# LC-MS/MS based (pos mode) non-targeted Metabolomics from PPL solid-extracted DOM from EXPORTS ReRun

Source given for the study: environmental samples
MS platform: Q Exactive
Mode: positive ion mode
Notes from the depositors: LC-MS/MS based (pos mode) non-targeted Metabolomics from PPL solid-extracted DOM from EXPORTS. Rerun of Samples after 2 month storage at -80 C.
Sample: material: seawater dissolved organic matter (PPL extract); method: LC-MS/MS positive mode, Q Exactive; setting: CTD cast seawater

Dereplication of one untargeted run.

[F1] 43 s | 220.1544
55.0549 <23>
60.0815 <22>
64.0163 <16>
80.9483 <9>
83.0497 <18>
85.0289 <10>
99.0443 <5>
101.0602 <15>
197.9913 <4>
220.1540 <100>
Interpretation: Peaks explained: 101.0602 C5H9O2+, 99.0443 C5H7O2+, 85.0289 C4H5O2+, 83.0497 C5H7O+, 60.0815 C3H10N+, 55.0549 C4H7+. The ion is C10H22NO4+.
Chance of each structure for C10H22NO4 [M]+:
COC1OC(C)C(O)C([N+](C)(C)C)C1O: 28%
COC1OC(C)C(O)C(O)C1[N+](C)(C)C (in silico): 4%
not listed: 68%

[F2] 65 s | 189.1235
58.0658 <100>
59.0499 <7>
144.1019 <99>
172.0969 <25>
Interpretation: Main product ions: 144.1019 C7H14NO2+, 58.0658 C3H8N+. The ion is C8H17N2O3+. Class: Carboxylic acids and derivatives.

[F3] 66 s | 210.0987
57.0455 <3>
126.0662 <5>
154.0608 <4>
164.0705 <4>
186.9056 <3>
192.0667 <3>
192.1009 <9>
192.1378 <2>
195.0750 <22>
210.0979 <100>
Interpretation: Peaks explained: 154.0608 C6H8N3O2+, 126.0662 C5H8N3O+, 57.0455 C2H5N2+. C8H12N5O2+; most likely C8H11N5O2 as [M+H]+. No structure assigned.
Chance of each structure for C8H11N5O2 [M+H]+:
8-hydroxy-6-imino-1,3,9-trimethylpurin-2-one, Cn1c(=N)c2nc(O)n(C)c2n(C)c1=O: 8%
2-amino-6-methoxy-7,9-dimethylpurin-8-one, COc1nc(N)nc2c1n(C)c(=O)n2C: 6%
8-Aminocaffeine, Cn1c(=O)c2c(nc(N)n2C)n(C)c1=O: 4%
Cn1c(=O)c2c(nc(O)n2C)n(C)c1=N (in silico): 3%
not listed: 79%

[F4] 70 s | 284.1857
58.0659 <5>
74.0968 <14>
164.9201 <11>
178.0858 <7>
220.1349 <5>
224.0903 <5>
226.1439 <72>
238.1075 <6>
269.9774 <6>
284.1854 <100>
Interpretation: Assigned ions: 226.1439 C12H20NO3+, 74.0968 C4H12N+, 58.0659 C3H8N+. The ion is C15H26NO4+.

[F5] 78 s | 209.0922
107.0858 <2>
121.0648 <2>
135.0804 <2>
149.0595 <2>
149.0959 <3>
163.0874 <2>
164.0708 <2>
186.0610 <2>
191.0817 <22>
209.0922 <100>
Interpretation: Fragment formulas: 191.0817 C10H11N2O2+, 149.0595 C9H9O2+, 121.0648 C8H9O+, 107.0858 C8H11+. Allobarbital, C=CCC1(CC=C)C(=O)NC(=O)NC1=O; C10H12N2O3, [M+H]+. No standard was run.
Chance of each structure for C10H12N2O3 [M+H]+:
Allobarbital, C=CCC1(CC=C)C(=O)NC(=O)NC1=O: 91%
not listed: 9%

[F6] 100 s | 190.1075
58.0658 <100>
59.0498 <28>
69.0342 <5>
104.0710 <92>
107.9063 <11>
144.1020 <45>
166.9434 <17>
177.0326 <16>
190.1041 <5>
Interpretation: Assigned ions: 144.1020 C7H14NO2+, 104.0710 C4H10NO2+, 58.0658 C3H8N+. The ion is C8H16NO4+.

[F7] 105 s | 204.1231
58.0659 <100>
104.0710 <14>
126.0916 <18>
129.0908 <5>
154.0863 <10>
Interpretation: Assigned ions: 154.0863 C8H12NO2+, 126.0916 C7H12NO+, 104.0710 C4H10NO2+, 58.0659 C3H8N+. The ion is C9H18NO4+.

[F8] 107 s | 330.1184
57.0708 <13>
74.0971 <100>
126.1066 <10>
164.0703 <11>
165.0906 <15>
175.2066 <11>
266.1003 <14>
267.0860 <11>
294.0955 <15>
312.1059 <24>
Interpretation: The ion is C14H20NO8+. This ion alone may not settle the call.

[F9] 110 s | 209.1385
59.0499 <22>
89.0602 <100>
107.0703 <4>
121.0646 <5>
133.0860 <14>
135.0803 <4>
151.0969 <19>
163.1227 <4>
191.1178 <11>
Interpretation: Peaks explained: 151.0969 C6H15O4+, 133.0860 C6H13O3+, 89.0602 C4H9O2+, 59.0499 C3H7O+. C9H21O5+; most likely C9H20O5 as [M+H]+. No structure assigned.
Chance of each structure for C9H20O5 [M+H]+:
2-[2-[2-(2-hydroxyethoxy)ethoxy]ethoxy]propan-1-ol, CC(CO)OCCOCCOCCO (in silico): 5%
1-[2-[2-(2-hydroxyethoxy)ethoxy]ethoxy]propan-1-ol, CCC(O)OCCOCCOCCO: 5%
3-[2-[2-(2-hydroxyethoxy)ethoxy]ethoxy]propan-1-ol, OCCCOCCOCCOCCO (in silico): 3%
not listed: 87%

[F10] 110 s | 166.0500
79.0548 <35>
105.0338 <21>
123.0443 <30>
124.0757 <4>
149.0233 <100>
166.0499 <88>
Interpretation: Main product ions: 149.0233 C8H5O3+, 123.0443 C7H7O2+, 105.0338 C7H5O+, 79.0548 C6H7+. The ion is C8H8NO3+.

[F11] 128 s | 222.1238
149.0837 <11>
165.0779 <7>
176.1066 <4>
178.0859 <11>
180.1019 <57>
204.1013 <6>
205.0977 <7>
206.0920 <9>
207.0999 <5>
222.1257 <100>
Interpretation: Main product ions: 206.0920 C10H12N3O2+, 180.1019 C10H14NO2+, 178.0859 C10H12NO2+. C11H16N3O2+; most likely C11H15N3O2 as [M+H]+. No structure assigned.
Chance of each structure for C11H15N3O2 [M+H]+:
7,8-dimethoxy-4,5-dihydro-1H-1,3-benzodiazepin-2-amine, COc1cc2c(cc1OC)NC(N)=NCC2: 43%
5-(3,4-dimethoxyphenyl)-4,5-dihydro-1H-imidazol-2-amine, COc1ccc(C2CN=C(N)N2)cc1OC: 12%
6,7-dimethoxy-N-methyl-3,4-dihydro-1H-quinazolin-2-imine, CN=C1NCc2cc(OC)c(OC)cc2N1: 3%
not listed: 42%

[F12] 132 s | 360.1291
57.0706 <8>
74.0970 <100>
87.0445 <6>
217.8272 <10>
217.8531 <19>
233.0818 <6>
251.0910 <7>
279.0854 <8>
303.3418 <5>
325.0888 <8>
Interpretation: The ion is C15H22NO9+. This ion alone may not settle the call.

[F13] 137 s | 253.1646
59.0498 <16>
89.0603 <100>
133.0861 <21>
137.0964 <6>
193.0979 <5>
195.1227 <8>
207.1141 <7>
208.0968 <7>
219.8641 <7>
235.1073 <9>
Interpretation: Assigned ions: 195.1227 C8H19O5+, 137.0964 C9H13O+, 133.0861 C6H13O3+, 89.0603 C4H9O2+, 59.0498 C3H7O+. C11H25O6+; most likely C11H24O6 as [M+H]+. No structure assigned. Class: Organooxygen compounds.
Chance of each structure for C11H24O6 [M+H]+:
CC(CO)OCCOCCOCCOCCO (in silico): 7%
OCCCOCCOCCOCCOCCO (in silico): 3%
not listed: 90%

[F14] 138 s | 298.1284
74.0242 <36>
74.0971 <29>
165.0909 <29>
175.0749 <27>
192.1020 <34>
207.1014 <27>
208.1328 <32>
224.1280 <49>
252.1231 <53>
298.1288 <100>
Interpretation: C14H20NO6+; most likely C14H19NO6 as [M+H]+. No structure assigned.

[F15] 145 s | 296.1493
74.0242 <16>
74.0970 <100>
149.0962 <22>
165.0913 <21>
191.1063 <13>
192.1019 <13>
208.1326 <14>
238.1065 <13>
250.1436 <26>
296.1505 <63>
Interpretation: Peaks explained: 250.1436 C14H20NO3+, 165.0913 C10H13O2+, 149.0962 C10H13O+, 74.0970 C4H12N+. C15H22NO5+; most likely C15H21NO5 as [M+H]+. No structure assigned.

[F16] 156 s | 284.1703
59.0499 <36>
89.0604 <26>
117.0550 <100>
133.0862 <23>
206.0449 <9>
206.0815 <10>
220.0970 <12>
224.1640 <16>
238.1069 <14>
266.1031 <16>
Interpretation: Fragments: 133.0862 C6H13O3+, 117.0550 C5H9O3+, 89.0604 C4H9O2+, 59.0499 C3H7O+. C11H26NO7+; most likely C11H22O7 as [M+NH4]+. No structure assigned. Class: Carboxylic acids and derivatives.
Chance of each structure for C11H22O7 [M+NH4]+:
COC(=O)COCCOCCOCCOCCO: 19%
not listed: 81%

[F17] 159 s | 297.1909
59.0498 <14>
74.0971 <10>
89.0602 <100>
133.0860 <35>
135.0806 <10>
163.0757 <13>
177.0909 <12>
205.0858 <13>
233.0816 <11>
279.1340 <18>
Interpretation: Main product ions: 133.0860 C6H13O3+, 89.0602 C4H9O2+. C13H29O7+; most likely C13H28O7 as [M+H]+. No structure assigned.
Chance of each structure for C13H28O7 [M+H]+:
hexaethylene glycol monomethyl ether, COCCOCCOCCOCCOCCOCCO: 14%
not listed: 86%

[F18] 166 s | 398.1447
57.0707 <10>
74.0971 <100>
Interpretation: The ion is C18H24NO9+. This ion alone may not settle the call.

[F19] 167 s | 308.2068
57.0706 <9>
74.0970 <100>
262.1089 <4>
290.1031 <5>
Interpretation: The ion is C14H30NO6+. This ion alone may not settle the call.

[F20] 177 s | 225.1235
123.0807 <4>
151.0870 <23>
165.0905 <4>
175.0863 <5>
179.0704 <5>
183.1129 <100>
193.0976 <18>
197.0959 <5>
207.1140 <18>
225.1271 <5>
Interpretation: Fragments: 207.1140 C11H15N2O2+, 193.0976 C10H13N2O2+, 183.1129 C9H15N2O2+, 151.0870 C8H11N2O+. C11H17N2O3+; most likely C11H16N2O3 as [M+H]+. No structure assigned.

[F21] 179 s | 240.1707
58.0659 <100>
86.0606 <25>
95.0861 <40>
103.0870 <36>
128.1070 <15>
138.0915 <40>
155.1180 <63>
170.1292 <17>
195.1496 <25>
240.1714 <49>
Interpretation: Fragment formulas: 155.1180 C8H15N2O+, 58.0659 C3H8N+. The ion is C12H22N3O2+.

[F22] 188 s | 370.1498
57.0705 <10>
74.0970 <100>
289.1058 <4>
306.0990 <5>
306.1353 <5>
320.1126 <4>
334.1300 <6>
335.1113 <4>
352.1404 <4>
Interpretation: Assigned ions: 334.1300 C17H20NO6+, 74.0970 C4H12N+, 57.0705 C4H9+. Tentative composition C17H24NO8+.

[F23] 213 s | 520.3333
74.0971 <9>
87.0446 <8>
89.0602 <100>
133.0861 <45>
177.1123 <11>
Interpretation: Assigned ions: 177.1123 C8H17O4+, 133.0861 C6H13O3+, 89.0602 C4H9O2+, 87.0446 C4H7O2+. The ion is C22H50NO12+. Class: Organooxygen compounds.

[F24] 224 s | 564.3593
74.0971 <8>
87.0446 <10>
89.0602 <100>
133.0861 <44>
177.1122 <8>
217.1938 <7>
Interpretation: Peaks explained: 133.0861 C6H13O3+, 89.0602 C4H9O2+. The ion is C24H54NO13+.

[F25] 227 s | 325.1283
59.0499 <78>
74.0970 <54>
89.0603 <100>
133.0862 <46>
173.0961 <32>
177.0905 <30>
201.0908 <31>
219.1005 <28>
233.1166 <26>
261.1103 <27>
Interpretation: Main product ions: 201.0908 C13H13O2+, 173.0961 C12H13O+, 133.0862 C6H13O3+, 89.0603 C4H9O2+, 59.0499 C3H7O+. C16H21O7+; most likely C16H20O7 as [M+H]+. No structure assigned.
Chance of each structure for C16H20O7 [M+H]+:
CC(C)(O)C1C2C(=O)OC1C1(C)OC(=O)C34OC3CC2(O)C14C: 10%
not listed: 90%

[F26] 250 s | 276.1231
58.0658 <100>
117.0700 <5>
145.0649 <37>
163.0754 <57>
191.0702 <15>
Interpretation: Peaks explained: 163.0754 C10H11O2+, 58.0658 C3H8N+. The ion is C15H18NO4+.

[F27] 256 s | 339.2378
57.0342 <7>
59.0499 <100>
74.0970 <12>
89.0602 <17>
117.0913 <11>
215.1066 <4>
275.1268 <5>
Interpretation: Fragment formulas: 117.0913 C6H13O2+, 89.0602 C4H9O2+, 59.0499 C3H7O+. C16H35O7+; most likely C16H34O7 as [M+H]+. No structure assigned.

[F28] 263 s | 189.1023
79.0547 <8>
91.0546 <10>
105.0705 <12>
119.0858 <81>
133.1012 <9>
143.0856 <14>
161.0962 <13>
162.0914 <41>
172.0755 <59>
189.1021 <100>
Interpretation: Fragments: 172.0755 C11H10NO+, 162.0914 C10H12NO+, 119.0858 C9H11+. The ion is C11H13N2O+.

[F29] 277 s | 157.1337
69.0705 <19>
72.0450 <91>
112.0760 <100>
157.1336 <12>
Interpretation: Fragments: 112.0760 C6H10NO+, 72.0450 C3H6NO+, 69.0705 C5H9+. C8H17N2O+; most likely C8H16N2O as [M+H]+. No structure assigned.
Chance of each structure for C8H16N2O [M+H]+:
N,N-dimethylpiperidine-1-carboxamide, CN(C)C(=O)N1CCCCC1: 43%
not listed: 57%

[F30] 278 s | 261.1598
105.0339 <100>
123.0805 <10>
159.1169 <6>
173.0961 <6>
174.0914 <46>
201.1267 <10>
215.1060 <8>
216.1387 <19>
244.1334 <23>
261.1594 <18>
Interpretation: Assigned ions: 174.0914 C11H12NO+, 105.0339 C7H5O+. C15H21N2O2+; most likely C15H20N2O2 as [M+H]+. No structure assigned.

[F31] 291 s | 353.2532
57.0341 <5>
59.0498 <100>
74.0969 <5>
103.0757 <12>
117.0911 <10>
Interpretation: Assigned ions: 117.0911 C6H13O2+, 103.0757 C5H11O2+, 59.0498 C3H7O+, 57.0341 C3H5O+. C17H37O7+; most likely C17H36O7 as [M+H]+. No structure assigned.

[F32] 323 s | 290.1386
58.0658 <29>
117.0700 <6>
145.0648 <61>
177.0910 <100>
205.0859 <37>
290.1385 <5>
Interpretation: Main product ions: 205.0859 C12H13O3+, 177.0910 C11H13O2+, 145.0648 C10H9O+, 117.0700 C9H9+, 58.0658 C3H8N+. The ion is C16H20NO4+.

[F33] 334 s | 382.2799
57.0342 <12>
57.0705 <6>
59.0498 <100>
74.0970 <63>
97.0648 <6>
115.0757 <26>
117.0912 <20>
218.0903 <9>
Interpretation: Assigned ions: 117.0912 C6H13O2+, 115.0757 C6H11O2+, 97.0648 C6H9O+, 59.0498 C3H7O+, 57.0705 C4H9+, 57.0342 C3H5O+. The ion is C18H40NO7+.

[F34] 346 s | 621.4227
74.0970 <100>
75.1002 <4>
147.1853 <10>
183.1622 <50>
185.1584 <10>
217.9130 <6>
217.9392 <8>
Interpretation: No confident match or formula.

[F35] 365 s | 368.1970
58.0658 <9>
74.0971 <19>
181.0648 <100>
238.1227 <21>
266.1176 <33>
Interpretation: Assigned ions: 266.1176 C17H16NO2+, 238.1227 C16H16NO+, 181.0648 C13H9O+, 74.0971 C4H12N+, 58.0658 C3H8N+. Tentative composition C21H26N3O3+.

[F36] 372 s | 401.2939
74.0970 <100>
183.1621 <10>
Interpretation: Unknown.

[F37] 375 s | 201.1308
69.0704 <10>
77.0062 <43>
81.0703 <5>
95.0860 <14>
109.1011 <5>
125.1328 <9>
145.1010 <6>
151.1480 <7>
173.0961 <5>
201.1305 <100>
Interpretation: Peaks explained: 95.0860 C7H11+, 77.0062 C2H5OS+. The ion is C11H21OS+.

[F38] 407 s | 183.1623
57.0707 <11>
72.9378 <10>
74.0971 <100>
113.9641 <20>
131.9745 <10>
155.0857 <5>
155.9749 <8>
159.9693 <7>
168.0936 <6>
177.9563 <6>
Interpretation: No annotation.
